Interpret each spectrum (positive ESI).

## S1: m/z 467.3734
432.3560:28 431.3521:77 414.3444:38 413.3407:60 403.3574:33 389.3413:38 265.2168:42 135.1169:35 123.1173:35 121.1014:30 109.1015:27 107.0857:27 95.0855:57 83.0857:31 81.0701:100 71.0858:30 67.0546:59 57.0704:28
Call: Ion formula C28H51O5+; adduct and structure open. tR 390 s.
Peak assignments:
  57.0704 C4H9+
  67.0546 C5H7+
  71.0858 C5H11+
  81.0701 C6H9+
  83.0857 C6H11+
  95.0855 C7H11+
  107.0857 C8H11+
  109.1015 C8H13+
  121.1014 C9H13+
  123.1173 C9H15+
  135.1169 C10H15+
  265.2168 C17H29O2+
  389.3413 C26H45O2+ loss of C2H6O3
  403.3574 C27H47O2+ loss of CH2O2 + H2O
  431.3521 C28H47O3+ loss of 2 H2O

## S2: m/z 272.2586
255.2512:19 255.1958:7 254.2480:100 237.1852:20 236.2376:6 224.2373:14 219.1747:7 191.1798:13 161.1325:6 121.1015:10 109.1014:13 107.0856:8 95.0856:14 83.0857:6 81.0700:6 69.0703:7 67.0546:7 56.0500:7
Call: Ion C16H34NO2+, likely [M+H]+ of C16H33NO2; structure open. tR 271 s.
Peak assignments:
  56.0500 C3H6N+
  67.0546 C5H7+
  69.0703 C5H9+
  81.0700 C6H9+
  83.0857 C6H11+
  95.0856 C7H11+
  107.0856 C8H11+
  109.1014 C8H13+
  121.1015 C9H13+
  191.1798 C14H23+ loss of C2H11NO2
  224.2373 C15H30N+ loss of CH4O2
  236.2376 C16H30N+ loss of 2 H2O
  254.2480 C16H32NO+ loss of H2O

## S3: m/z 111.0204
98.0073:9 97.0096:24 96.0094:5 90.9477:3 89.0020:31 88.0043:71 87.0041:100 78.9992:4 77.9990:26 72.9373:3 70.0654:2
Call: Unassigned. tR 290 s.

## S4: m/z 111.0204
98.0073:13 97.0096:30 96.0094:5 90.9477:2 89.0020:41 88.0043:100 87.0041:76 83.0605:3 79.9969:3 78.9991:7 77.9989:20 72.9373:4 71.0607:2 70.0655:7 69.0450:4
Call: No annotation. tR 398 s.

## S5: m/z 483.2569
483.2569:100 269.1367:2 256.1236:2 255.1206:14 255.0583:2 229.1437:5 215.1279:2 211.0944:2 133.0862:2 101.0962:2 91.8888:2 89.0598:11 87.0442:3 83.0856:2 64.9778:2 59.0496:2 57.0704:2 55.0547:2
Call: Ion C23H40NaO9+, likely [M+Na]+ of C23H40O9; structure open. tR 274 s.
Peak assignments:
  55.0547 C4H7+
  57.0704 C4H9+
  59.0496 C3H7O+
  83.0856 C6H11+
  87.0442 C4H7O2+
  89.0598 C4H9O2+
  101.0962 C6H13O+
  133.0862 C6H13O3+
  211.0944 C9H16NaO4+
  215.1279 C11H19O4+
  229.1437 C12H21O4+
  255.1206 C11H20NaO5+
  269.1367 C12H22NaO5+
  483.2569 C23H40NaO9+ (precursor)

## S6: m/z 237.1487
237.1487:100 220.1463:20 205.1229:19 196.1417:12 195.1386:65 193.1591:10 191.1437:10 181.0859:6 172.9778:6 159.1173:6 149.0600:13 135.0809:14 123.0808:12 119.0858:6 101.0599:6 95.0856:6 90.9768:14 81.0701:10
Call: Ion formula C14H21O3+; adduct and structure open. tR 262 s.
Peak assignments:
  81.0701 C6H9+
  95.0856 C7H11+
  101.0599 C5H9O2+
  119.0858 C9H11+
  123.0808 C8H11O+
  135.0809 C9H11O+
  149.0600 C9H9O2+ loss of C5H12O
  159.1173 C12H15+ loss of C2H6O3
  181.0859 C10H13O3+ loss of C4H8
  191.1437 C13H19O+ loss of CH2O2
  193.1591 C13H21O+ loss of CO2
  195.1386 C12H19O2+ loss of C2H2O
  205.1229 C13H17O2+ loss of CH4O
  220.1463 C14H20O2+•
  237.1487 C14H21O3+ (precursor)

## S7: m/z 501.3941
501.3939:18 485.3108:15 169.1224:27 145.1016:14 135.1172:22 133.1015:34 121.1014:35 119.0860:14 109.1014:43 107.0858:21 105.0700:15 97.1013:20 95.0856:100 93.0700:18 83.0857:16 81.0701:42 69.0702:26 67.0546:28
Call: Ion formula C32H53O4+; adduct and structure open. tR 380 s.
Peak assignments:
  67.0546 C5H7+
  69.0702 C5H9+
  81.0701 C6H9+
  83.0857 C6H11+
  93.0700 C7H9+
  95.0856 C7H11+
  97.1013 C7H13+
  105.0700 C8H9+
  107.0858 C8H11+
  109.1014 C8H13+
  119.0860 C9H11+
  121.1014 C9H13+
  133.1015 C10H13+
  135.1172 C10H15+
  145.1016 C11H13+
  169.1224 C10H17O2+
  501.3939 C32H53O4+ (precursor)

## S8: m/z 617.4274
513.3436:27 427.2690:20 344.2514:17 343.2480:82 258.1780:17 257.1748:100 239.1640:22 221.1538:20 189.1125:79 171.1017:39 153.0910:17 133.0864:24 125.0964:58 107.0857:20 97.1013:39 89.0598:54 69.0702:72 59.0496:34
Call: Ion C33H61O10+, likely [M+H]+ of C33H60O10; structure open. tR 363 s.
Peak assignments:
  59.0496 C3H7O+
  69.0702 C5H9+
  89.0598 C4H9O2+
  97.1013 C7H13+
  107.0857 C8H11+
  125.0964 C8H13O+
  133.0864 C6H13O3+
  153.0910 C9H13O2+
  171.1017 C9H15O3+
  189.1125 C9H17O4+
  221.1538 C14H21O2+
  239.1640 C14H23O3+
  257.1748 C14H25O4+
  343.2480 C19H35O5+
  427.2690 C23H39O7+
  513.3436 C28H49O8+

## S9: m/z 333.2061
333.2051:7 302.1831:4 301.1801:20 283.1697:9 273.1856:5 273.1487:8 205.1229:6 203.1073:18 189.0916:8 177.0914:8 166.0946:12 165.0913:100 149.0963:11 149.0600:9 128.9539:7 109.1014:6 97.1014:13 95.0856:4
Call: Ion C20H29O4+, likely [M+H]+ of C20H28O4; structure open. tR 298 s.
Peak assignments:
  95.0856 C7H11+
  97.1014 C7H13+
  109.1014 C8H13+
  149.0600 C9H9O2+
  149.0963 C10H13O+
  165.0913 C10H13O2+
  177.0914 C11H13O2+
  189.0916 C12H13O2+
  203.1073 C13H15O2+
  205.1229 C13H17O2+
  273.1487 C17H21O3+ loss of C3H8O
  273.1856 C18H25O2+ loss of C2H4O2
  283.1697 C19H23O2+ loss of CH6O2
  301.1801 C19H25O3+ loss of CH4O
  333.2051 C20H29O4+ (precursor)

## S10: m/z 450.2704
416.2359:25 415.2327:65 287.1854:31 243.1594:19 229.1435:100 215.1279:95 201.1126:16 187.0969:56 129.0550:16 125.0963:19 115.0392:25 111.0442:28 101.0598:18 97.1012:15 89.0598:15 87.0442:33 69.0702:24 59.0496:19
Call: Ion C21H40NO9+, likely [M+NH4]+ of C21H36O9; structure open. tR 252 s.
Peak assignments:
  59.0496 C3H7O+
  69.0702 C5H9+
  87.0442 C4H7O2+
  89.0598 C4H9O2+
  97.1012 C7H13+
  101.0598 C5H9O2+
  111.0442 C6H7O2+
  115.0392 C5H7O3+
  125.0963 C8H13O+
  129.0550 C6H9O3+
  187.0969 C9H15O4+
  201.1126 C10H17O4+
  215.1279 C11H19O4+
  229.1435 C12H21O4+
  243.1594 C13H23O4+
  287.1854 C15H27O5+
  415.2327 C21H35O8+ loss of H2O + NH3

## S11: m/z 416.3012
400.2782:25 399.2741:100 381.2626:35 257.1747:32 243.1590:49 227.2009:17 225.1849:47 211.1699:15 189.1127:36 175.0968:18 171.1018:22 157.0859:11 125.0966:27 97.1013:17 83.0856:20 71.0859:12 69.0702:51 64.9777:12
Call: Ion C22H42NO6+, likely [M+NH4]+ of C22H38O6; structure open. tR 370 s.
Peak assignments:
  69.0702 C5H9+
  71.0859 C5H11+
  83.0856 C6H11+
  97.1013 C7H13+
  125.0966 C8H13O+
  157.0859 C8H13O3+
  171.1018 C9H15O3+
  175.0968 C8H15O4+
  189.1127 C9H17O4+
  211.1699 C13H23O2+
  225.1849 C14H25O2+
  227.2009 C14H27O2+
  243.1590 C13H23O4+
  257.1747 C14H25O4+
  399.2741 C22H39O6+ loss of NH3

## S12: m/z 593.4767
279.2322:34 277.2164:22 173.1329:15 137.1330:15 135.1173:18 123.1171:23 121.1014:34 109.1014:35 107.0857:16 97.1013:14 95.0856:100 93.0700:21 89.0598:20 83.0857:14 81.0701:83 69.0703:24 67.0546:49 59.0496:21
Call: Ion formula C36H65O6+; adduct and structure open. Likely class: Fatty Acyls. tR 421 s.
Peak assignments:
  59.0496 C3H7O+
  67.0546 C5H7+
  69.0703 C5H9+
  81.0701 C6H9+
  83.0857 C6H11+
  93.0700 C7H9+
  95.0856 C7H11+
  97.1013 C7H13+
  107.0857 C8H11+
  109.1014 C8H13+
  121.1014 C9H13+
  123.1171 C9H15+
  135.1173 C10H15+
  137.1330 C10H17+
  173.1329 C13H17+
  277.2164 C18H29O2+
  279.2322 C18H31O2+

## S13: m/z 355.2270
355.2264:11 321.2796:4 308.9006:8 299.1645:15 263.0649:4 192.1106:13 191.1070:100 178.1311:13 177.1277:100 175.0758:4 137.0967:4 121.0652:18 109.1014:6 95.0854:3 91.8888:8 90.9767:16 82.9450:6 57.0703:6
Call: Ion C23H31O3+, likely [M+H]+ of C23H30O3; structure open. Likely class: Benzene and substituted derivatives. tR 360 s.
Ranked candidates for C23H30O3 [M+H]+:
  0.14 Cc1cc(C(C)(C)C)cc(Cc2cc(C(C)(C)C)cc(C=O)c2O)c1O
  0.86 none of these
Peak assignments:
  57.0703 C4H9+
  109.1014 C8H13+
  121.0652 C8H9O+
  177.1277 C12H17O+
  191.1070 C12H15O2+
  299.1645 C19H23O3+ loss of C4H8
  355.2264 C23H31O3+ (precursor)

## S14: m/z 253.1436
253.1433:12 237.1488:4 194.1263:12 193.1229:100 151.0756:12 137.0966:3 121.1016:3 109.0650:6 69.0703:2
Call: Ion C14H21O4+, likely [M+H]+ of C14H20O4; structure open. tR 262 s.
Peak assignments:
  109.0650 C7H9O+
  151.0756 C9H11O2+
  193.1229 C12H17O2+ loss of C2H4O2
  253.1433 C14H21O4+ (precursor)

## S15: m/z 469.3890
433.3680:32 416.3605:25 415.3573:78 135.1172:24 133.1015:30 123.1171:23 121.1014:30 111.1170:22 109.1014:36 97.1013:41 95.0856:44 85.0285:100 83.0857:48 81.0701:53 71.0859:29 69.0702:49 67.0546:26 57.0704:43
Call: Ion formula probably C28H53O5+. This ion alone may not settle the call. tR 412 s.
Peak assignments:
  57.0704 C4H9+
  67.0546 C5H7+
  69.0702 C5H9+
  71.0859 C5H11+
  81.0701 C6H9+
  83.0857 C6H11+
  85.0285 C4H5O2+
  95.0856 C7H11+
  97.1013 C7H13+
  109.1014 C8H13+
  111.1170 C8H15+
  121.1014 C9H13+
  123.1171 C9H15+
  133.1015 C10H13+
  135.1172 C10H15+
  415.3573 C28H47O2+ loss of 3 H2O
  433.3680 C28H49O3+ loss of 2 H2O

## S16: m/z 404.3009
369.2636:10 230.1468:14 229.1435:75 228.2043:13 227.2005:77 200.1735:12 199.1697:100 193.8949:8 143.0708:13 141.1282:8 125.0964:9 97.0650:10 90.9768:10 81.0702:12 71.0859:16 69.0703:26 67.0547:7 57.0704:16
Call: Ion C21H42NO6+, likely [M+NH4]+ of C21H38O6; structure open. Likely class: Fatty Acyls. tR 360 s.
Ranked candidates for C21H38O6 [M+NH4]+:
  0.07 CCCCCCCCC(=O)OCC(C)OC(=O)CCCCCCCC(=O)O (in silico)
  0.05 CCCCCCCCC(=O)OCCCOC(=O)CCCCCCCC(=O)O (in silico)
  0.03 CCCCCCCCC(=O)OC(C)COC(=O)CCCCCCCC(=O)O (in silico)
  0.85 none of these
Peak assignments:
  57.0704 C4H9+
  67.0547 C5H7+
  69.0703 C5H9+
  71.0859 C5H11+
  81.0702 C6H9+
  97.0650 C6H9O+
  125.0964 C8H13O+
  141.1282 C9H17O+
  143.0708 C7H11O3+
  199.1697 C12H23O2+
  227.2005 C14H27O2+
  229.1435 C12H21O4+
  369.2636 C21H37O5+ loss of H2O + NH3

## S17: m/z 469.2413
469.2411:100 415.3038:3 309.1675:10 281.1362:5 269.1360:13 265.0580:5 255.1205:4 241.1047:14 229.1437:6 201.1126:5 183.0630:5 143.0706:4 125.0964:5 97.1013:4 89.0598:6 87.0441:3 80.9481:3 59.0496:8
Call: Ion C22H38NaO9+, likely [M+Na]+ of C22H38O9; structure open. tR 261 s.
Peak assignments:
  59.0496 C3H7O+
  87.0441 C4H7O2+
  89.0598 C4H9O2+
  97.1013 C7H13+
  125.0964 C8H13O+
  143.0706 C7H11O3+
  183.0630 C7H12NaO4+
  201.1126 C10H17O4+
  229.1437 C12H21O4+
  241.1047 C10H18NaO5+
  255.1205 C11H20NaO5+
  269.1360 C12H22NaO5+
  281.1362 C13H22NaO5+
  309.1675 C15H26NaO5+
  469.2411 C22H38NaO9+ (precursor)

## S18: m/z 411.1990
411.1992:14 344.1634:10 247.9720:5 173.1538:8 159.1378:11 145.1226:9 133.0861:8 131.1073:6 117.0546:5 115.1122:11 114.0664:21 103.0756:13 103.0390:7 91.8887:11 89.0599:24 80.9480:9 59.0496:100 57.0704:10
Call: Ion C19H32NaO8+, likely [M+Na]+ of C19H32O8; structure open. This ion alone may not settle the call. tR 252 s.
Peak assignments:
  57.0704 C4H9+
  59.0496 C3H7O+
  89.0599 C4H9O2+
  103.0390 C4H7O3+
  103.0756 C5H11O2+
  115.1122 C7H15O+
  117.0546 C5H9O3+
  131.1073 C7H15O2+
  133.0861 C6H13O3+
  145.1226 C8H17O2+
  159.1378 C9H19O2+
  173.1538 C10H21O2+
  411.1992 C19H32NaO8+ (precursor)

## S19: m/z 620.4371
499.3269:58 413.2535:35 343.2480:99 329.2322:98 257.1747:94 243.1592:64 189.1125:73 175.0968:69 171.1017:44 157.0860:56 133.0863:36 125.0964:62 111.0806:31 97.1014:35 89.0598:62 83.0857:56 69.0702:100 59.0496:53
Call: Ion C32H62NO10+, likely [M+NH4]+ of C32H58O10; structure open. tR 350 s.
Peak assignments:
  59.0496 C3H7O+
  69.0702 C5H9+
  83.0857 C6H11+
  89.0598 C4H9O2+
  97.1014 C7H13+
  111.0806 C7H11O+
  125.0964 C8H13O+
  133.0863 C6H13O3+
  157.0860 C8H13O3+
  171.1017 C9H15O3+
  175.0968 C8H15O4+
  189.1125 C9H17O4+
  243.1592 C13H23O4+
  257.1747 C14H25O4+
  329.2322 C18H33O5+
  343.2480 C19H35O5+

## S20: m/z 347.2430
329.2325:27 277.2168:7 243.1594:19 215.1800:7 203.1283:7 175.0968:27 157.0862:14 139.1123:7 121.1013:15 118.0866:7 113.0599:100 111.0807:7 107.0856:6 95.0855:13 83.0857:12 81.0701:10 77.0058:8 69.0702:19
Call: Ion C18H35O6+, likely [M+H]+ of C18H34O6; structure open. Likely class: Fatty Acyls. tR 260 s.
Ranked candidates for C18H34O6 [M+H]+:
  0.10 bis(5-hydroxypentyl) octanedioate, O=C(CCCCCCC(=O)OCCCCCO)OCCCCCO
  0.09 bis(3-hydroxy-2,2-dimethylpropyl) octanedioate, CC(C)(CO)COC(=O)CCCCCCC(=O)OCC(C)(C)CO
  0.81 none of these
Peak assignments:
  69.0702 C5H9+
  81.0701 C6H9+
  83.0857 C6H11+
  95.0855 C7H11+
  107.0856 C8H11+
  111.0807 C7H11O+
  113.0599 C6H9O2+
  121.1013 C9H13+
  139.1123 C9H15O+
  157.0862 C8H13O3+
  175.0968 C8H15O4+
  203.1283 C10H19O4+
  215.1800 C16H23+
  243.1594 C13H23O4+
  329.2325 C18H33O5+ loss of H2O

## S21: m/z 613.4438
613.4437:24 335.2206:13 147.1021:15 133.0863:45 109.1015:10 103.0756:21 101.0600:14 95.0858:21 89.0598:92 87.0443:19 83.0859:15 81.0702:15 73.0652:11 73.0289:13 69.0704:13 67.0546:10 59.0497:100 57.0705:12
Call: Ion formula C36H62NaO6+; adduct and structure open. This ion alone may not settle the call. tR 414 s.
Peak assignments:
  57.0705 C4H9+
  59.0497 C3H7O+
  67.0546 C5H7+
  69.0704 C5H9+
  73.0289 C3H5O2+
  73.0652 C4H9O+
  81.0702 C6H9+
  83.0859 C6H11+
  87.0443 C4H7O2+
  95.0858 C7H11+
  101.0600 C5H9O2+
  103.0756 C5H11O2+
  109.1015 C8H13+
  147.1021 C7H15O3+
  335.2206 C18H32NaO4+
  613.4437 C36H62NaO6+ (precursor)

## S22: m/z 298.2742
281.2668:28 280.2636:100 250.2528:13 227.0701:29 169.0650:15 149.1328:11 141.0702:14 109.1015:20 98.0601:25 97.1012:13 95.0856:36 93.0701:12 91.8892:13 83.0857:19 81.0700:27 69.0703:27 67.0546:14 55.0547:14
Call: Ion formula C18H36NO2+; adduct and structure open. tR 282 s.
Peak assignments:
  55.0547 C4H7+
  67.0546 C5H7+
  69.0703 C5H9+
  81.0700 C6H9+
  83.0857 C6H11+
  93.0701 C7H9+
  95.0856 C7H11+
  97.1012 C7H13+
  98.0601 C5H8NO+
  109.1015 C8H13+
  149.1328 C11H17+
  250.2528 C17H32N+ loss of CH4O2
  280.2636 C18H34NO+ loss of H2O

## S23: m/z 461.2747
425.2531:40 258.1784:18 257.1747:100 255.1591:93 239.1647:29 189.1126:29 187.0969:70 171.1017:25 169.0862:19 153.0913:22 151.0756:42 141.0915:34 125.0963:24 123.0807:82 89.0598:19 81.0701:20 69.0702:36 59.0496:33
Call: Ion C23H41O9+, likely [M+H]+ of C23H40O9; structure open. tR 256 s.
Peak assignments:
  59.0496 C3H7O+
  69.0702 C5H9+
  81.0701 C6H9+
  89.0598 C4H9O2+
  123.0807 C8H11O+
  125.0963 C8H13O+
  141.0915 C8H13O2+
  151.0756 C9H11O2+
  153.0913 C9H13O2+
  169.0862 C9H13O3+
  171.1017 C9H15O3+
  187.0969 C9H15O4+
  189.1126 C9H17O4+
  239.1647 C14H23O3+
  255.1591 C14H23O4+
  257.1747 C14H25O4+
  425.2531 C23H37O7+ loss of 2 H2O

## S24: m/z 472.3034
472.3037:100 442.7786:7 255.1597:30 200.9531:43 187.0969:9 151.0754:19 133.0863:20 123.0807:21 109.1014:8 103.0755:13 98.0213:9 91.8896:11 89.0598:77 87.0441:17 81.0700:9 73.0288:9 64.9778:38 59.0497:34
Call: Glycoursodeoxycholic acid, CC(CCC(=O)NCC(=O)O)C1CCC2C3C(O)CC4CC(O)CCC4(C)C3CCC12C or a close isomer (C26H43NO5, [M+Na]+). Likely class: Steroids and steroid derivatives. This ion alone may not settle the call. tR 237 s.
Peak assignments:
  59.0497 C3H7O+
  73.0288 C3H5O2+
  81.0700 C6H9+
  87.0441 C4H7O2+
  98.0213 C2H5NNaO2+
  103.0755 C5H11O2+
  109.1014 C8H13+
  123.0807 C8H11O+
  151.0754 C9H11O2+
  187.0969 C9H15O4+
  255.1597 C14H23O4+
  472.3037 C26H43NNaO5+ (precursor)

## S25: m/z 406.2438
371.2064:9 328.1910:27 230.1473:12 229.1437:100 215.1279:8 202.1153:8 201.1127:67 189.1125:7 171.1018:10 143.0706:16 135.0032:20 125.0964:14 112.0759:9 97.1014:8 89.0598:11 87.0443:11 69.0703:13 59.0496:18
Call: Ion C19H36NO8+, likely [M+NH4]+ of C19H32O8; structure open. Likely class: Fatty Acyls. tR 251 s.
Peak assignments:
  59.0496 C3H7O+
  69.0703 C5H9+
  87.0443 C4H7O2+
  89.0598 C4H9O2+
  97.1014 C7H13+
  125.0964 C8H13O+
  143.0706 C7H11O3+
  171.1018 C9H15O3+
  189.1125 C9H17O4+
  201.1127 C10H17O4+
  215.1279 C11H19O4+
  229.1437 C12H21O4+
  371.2064 C19H31O7+ loss of H2O + NH3

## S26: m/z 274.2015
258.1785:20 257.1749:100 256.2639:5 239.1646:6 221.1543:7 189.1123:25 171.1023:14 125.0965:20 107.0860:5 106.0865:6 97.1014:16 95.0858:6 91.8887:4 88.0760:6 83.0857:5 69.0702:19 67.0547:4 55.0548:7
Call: Ion formula C14H28NO4+; adduct and structure open. tR 298 s.
Peak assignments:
  55.0548 C4H7+
  67.0547 C5H7+
  69.0702 C5H9+
  83.0857 C6H11+
  95.0858 C7H11+
  97.1014 C7H13+
  107.0860 C8H11+
  125.0965 C8H13O+
  171.1023 C9H15O3+
  189.1123 C9H17O4+ loss of C5H11N
  221.1543 C14H21O2+ loss of 2 H2O + NH3
  239.1646 C14H23O3+ loss of H2O + NH3
  257.1749 C14H25O4+ loss of NH3

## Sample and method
Species: Homo sapiens
Acquired on: Q Exactive
Study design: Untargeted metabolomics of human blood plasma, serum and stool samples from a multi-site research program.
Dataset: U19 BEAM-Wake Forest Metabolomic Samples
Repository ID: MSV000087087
